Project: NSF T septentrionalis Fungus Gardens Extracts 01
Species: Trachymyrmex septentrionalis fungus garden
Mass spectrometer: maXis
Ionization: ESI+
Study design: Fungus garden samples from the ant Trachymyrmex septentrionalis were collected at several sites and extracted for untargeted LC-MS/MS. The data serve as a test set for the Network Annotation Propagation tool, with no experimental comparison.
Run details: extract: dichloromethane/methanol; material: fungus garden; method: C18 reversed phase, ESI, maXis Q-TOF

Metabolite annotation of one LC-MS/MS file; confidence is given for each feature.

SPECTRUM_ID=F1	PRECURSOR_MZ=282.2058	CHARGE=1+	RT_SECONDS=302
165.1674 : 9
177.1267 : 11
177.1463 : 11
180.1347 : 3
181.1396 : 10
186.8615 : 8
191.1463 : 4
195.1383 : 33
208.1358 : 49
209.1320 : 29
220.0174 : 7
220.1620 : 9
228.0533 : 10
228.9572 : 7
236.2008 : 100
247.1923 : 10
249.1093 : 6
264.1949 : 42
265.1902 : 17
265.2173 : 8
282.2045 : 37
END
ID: The ion is C16H28NO3+.
Peaks: 177.1267 = C12H17O+ | 195.1383 = C12H19O2+ (C4H9NO lost) | 236.2008 = C15H26NO+ (CH2O2 lost) | 247.1923 = C16H25NO+• | 264.1949 = C16H26NO2+ (H2O lost) | 282.2045 = C16H28NO3+ precursor

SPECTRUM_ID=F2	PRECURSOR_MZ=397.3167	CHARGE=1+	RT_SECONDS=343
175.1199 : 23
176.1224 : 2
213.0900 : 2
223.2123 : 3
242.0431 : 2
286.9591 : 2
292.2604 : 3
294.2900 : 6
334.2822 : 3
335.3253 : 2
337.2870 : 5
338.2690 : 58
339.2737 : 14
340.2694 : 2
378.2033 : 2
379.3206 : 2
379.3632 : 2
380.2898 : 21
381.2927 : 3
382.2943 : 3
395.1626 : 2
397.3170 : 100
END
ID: Likely formula C21H40N4O3 ([M+H]+, ion C21H41N4O3+).
Peaks: 292.2604 = C14H34N3O3+ | 294.2900 = C18H36N3+ | 338.2690 = C20H36NO3+ (CH5N3 lost) | 380.2898 = C21H38N3O3+ (NH3 lost) | 397.3170 = C21H41N4O3+ precursor

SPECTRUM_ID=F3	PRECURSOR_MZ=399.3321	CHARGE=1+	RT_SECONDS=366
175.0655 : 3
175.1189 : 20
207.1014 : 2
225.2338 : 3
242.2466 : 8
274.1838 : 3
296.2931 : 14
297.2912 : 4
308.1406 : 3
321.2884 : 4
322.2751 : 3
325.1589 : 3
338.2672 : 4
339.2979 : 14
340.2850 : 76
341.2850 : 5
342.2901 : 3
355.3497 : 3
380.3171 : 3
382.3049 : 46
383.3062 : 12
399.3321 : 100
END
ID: Likely formula C21H42N4O3 ([M+H]+, ion C21H43N4O3+). Class: Carboxylic acids and derivatives.
Peaks: 175.1189 = C6H15N4O2+ | 297.2912 = C18H37N2O+ | 321.2884 = C20H37N2O+ (CH6N2O2 lost) | 340.2850 = C20H38NO3+ (CH5N3 lost) | 382.3049 = C21H40N3O3+ (NH3 lost) | 399.3321 = C21H43N4O3+ precursor

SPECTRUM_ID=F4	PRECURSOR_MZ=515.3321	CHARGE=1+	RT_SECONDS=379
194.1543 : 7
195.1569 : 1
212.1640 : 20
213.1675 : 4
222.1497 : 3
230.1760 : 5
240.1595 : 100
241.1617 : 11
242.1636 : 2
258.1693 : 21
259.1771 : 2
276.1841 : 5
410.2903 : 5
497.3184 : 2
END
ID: The ion is C26H47N2O8+.
Peaks: 194.1543 = C12H20NO+ | 212.1640 = C12H22NO2+ | 240.1595 = C13H22NO3+ | 258.1693 = C13H24NO4+ | 410.2903 = C23H40NO5+

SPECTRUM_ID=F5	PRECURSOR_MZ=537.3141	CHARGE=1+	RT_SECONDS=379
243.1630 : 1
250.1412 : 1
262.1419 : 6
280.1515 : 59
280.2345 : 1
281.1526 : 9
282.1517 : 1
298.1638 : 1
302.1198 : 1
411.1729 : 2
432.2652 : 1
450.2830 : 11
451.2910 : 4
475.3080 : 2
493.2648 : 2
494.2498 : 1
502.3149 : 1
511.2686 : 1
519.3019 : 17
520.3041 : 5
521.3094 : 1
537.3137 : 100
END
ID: The ion is C26H46N2NaO8+. Class: Macrolides and analogues.
Peaks: 262.1419 = C13H21NNaO3+ | 280.1515 = C13H23NNaO4+ | 519.3019 = C26H44N2NaO7+ (H2O lost) | 537.3137 = C26H46N2NaO8+ precursor

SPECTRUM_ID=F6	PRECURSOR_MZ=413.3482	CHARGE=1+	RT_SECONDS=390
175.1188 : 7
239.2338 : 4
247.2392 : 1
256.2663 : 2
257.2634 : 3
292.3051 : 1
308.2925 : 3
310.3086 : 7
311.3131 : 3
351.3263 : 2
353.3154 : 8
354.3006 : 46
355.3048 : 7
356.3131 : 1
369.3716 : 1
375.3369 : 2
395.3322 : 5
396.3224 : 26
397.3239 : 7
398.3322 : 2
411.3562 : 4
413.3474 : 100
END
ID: Likely formula C22H44N4O3 ([M+H]+, ion C22H45N4O3+).
Ranked candidates for C22H44N4O3 [M+H]+: C16:0 N-Acyl Arginine, CCCCCCCCCCCCCCCC(=O)NC(CCCN=C(N)N)C(=O)O, p=0.11 | other, p=0.89
Peaks: 175.1188 = C6H15N4O2+ | 353.3154 = C21H41N2O2+ (CH4N2O lost) | 354.3006 = C21H40NO3+ (CH5N3 lost) | 396.3224 = C22H42N3O3+ (NH3 lost) | 413.3474 = C22H45N4O3+ precursor

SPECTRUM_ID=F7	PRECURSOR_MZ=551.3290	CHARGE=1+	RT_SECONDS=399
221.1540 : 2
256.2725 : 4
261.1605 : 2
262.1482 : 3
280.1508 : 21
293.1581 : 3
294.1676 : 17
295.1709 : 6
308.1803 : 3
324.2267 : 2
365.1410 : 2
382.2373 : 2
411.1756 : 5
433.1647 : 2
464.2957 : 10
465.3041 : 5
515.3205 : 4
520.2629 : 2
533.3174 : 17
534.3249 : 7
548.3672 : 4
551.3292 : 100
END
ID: Likely formula C27H48N2O8 ([M+Na]+, ion C27H48N2NaO8+). Another ion of the same compound would help confirm this.
Peaks: 221.1540 = C14H21O2+ | 280.1508 = C13H23NNaO4+ | 293.1581 = C13H25O7+ | 294.1676 = C14H25NNaO4+ | 382.2373 = C24H32NO3+ | 464.2957 = C24H43NNaO6+ (C3H5NO2 lost) | 533.3174 = C27H46N2NaO7+ (H2O lost) | 534.3249 = C27H47N2NaO7+• | 551.3292 = C27H48N2NaO8+ precursor

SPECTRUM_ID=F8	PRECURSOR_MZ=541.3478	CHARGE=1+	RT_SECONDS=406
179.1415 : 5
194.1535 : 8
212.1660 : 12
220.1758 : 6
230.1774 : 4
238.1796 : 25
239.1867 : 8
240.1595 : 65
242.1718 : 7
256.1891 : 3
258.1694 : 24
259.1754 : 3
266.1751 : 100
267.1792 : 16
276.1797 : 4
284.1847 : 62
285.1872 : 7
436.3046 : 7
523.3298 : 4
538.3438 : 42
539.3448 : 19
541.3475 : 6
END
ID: The ion is C28H49N2O8+. Class: Peptidomimetics.
Ranked candidates for C28H48N2O8 [M+H]+: Serratamolide B, CCCCCCC=CCC1CC(O)=NC(CO)C(=O)OC(CCCCCCC)CC(O)=NC(CO)C(=O)O1, p=0.32 | other, p=0.68
Peaks: 194.1535 = C12H20NO+ | 238.1796 = C14H24NO2+ | 240.1595 = C13H22NO3+ | 258.1694 = C13H24NO4+ | 266.1751 = C15H24NO3+ | 276.1797 = C13H26NO5+ | 284.1847 = C15H26NO4+ | 436.3046 = C25H42NO5+

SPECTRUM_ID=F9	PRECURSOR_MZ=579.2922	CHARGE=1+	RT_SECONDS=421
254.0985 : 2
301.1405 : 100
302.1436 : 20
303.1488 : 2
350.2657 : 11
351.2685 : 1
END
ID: The ion is C32H44NaO8+.
Peaks: 301.1405 = C16H22NaO4+

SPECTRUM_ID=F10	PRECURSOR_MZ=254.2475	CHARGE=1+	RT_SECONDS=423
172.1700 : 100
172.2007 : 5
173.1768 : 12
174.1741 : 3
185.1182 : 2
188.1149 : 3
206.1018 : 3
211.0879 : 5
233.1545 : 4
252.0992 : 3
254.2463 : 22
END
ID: The ion is C16H32NO+.
Ranked candidates for C16H31NO [M+H]+: N-cyclohexyldecanamide, CCCCCCCCCC(=O)NC1CCCCC1, p=0.20 | other, p=0.80
Peaks: 172.1700 = C10H22NO+ (C6H10 lost) | 254.2463 = C16H32NO+ precursor

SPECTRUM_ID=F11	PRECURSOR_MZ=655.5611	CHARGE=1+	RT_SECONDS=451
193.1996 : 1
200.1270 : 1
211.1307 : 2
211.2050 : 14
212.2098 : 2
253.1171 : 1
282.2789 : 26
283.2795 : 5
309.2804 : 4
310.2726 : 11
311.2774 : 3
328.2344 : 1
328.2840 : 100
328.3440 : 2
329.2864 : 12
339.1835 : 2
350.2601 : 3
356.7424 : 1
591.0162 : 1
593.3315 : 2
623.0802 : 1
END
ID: The ion is C38H75N2O6+.
Peaks: 211.2050 = C14H27O+ | 282.2789 = C18H36NO+ | 310.2726 = C19H36NO2+ | 328.2840 = C19H38NO3+

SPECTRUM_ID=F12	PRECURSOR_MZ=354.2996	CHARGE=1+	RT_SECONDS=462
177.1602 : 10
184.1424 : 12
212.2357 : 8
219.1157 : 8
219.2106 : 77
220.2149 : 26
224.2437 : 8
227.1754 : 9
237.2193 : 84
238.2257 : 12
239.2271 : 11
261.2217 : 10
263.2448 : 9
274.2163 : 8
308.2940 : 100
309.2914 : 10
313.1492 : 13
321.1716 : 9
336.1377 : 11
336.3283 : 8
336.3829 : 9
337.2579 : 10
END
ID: The ion is C21H40NO3+.
Peaks: 219.2106 = C16H27+ | 261.2217 = C18H29O+ (C3H11NO2 lost) | 274.2163 = C18H28NO+ (C3H12O2 lost) | 308.2940 = C20H38NO+ (CH2O2 lost)
